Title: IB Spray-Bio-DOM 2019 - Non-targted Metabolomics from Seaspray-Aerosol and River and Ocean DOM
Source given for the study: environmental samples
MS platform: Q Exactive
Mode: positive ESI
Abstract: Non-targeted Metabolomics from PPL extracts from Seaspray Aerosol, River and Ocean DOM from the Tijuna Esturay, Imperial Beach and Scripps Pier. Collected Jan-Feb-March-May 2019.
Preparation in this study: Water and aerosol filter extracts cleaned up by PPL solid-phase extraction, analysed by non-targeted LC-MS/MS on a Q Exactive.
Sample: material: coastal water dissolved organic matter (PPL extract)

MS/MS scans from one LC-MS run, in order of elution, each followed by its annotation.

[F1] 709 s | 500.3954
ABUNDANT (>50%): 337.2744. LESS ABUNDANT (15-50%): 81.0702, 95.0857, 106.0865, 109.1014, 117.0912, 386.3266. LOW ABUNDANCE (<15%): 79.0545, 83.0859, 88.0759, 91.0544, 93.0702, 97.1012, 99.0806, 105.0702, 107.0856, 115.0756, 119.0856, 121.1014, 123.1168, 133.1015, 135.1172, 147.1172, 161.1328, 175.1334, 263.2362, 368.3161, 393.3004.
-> Tentative composition C28H54NO6+.

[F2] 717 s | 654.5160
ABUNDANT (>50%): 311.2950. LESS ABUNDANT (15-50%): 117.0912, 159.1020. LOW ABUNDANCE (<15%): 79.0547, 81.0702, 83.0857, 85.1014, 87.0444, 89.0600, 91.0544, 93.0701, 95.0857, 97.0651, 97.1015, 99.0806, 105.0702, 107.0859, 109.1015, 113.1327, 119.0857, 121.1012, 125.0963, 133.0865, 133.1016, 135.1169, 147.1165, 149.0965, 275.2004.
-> Likely formula C34H68O10 ([M+NH4]+, ion C34H72NO10+).
Chance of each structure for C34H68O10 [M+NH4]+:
CCCCCCCCCCCCCCCCCC(=O)OCCOCCOCCOCCOCCOCCOCCOCCO (0.49)
not listed (0.51)

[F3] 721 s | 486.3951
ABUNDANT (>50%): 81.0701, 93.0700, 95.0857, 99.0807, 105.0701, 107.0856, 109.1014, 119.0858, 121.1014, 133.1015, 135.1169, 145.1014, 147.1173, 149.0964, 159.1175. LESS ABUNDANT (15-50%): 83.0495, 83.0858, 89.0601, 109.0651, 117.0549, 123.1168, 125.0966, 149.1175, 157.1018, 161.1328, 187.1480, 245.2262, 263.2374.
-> The ion is C31H52NO3+. Likely class: Prenol lipids.

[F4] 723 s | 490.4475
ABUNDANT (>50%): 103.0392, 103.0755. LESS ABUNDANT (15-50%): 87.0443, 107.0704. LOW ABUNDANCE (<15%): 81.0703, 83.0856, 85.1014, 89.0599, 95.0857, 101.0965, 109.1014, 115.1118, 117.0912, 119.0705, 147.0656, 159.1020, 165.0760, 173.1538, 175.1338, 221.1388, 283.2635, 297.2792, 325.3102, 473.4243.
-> Likely formula C28H56O5 ([M+NH4]+, ion C28H60NO5+). Likely class: Carboxylic acids and derivatives.

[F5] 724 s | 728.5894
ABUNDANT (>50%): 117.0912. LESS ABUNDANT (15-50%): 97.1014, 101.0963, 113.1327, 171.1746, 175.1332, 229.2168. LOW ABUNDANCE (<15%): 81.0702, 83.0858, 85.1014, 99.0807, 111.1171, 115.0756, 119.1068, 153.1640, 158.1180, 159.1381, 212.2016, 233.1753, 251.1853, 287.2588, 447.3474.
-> Likely formula C38H78O11 ([M+NH4]+, ion C38H82NO11+). Likely class: Organooxygen compounds.
Chance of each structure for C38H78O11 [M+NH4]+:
CCCCCCCCOC(C)COC(C)COC(C)COC(C)COC(C)COC(C)COC(C)COC(C)COC(C)COC(C)CO (0.15)
CCCCCCCCOCC(C)OCC(C)OCC(C)OCC(C)OCC(C)OCC(C)OCC(C)OCC(C)OCC(C)OCC(C)O (in silico) (0.12)
not listed (0.73)
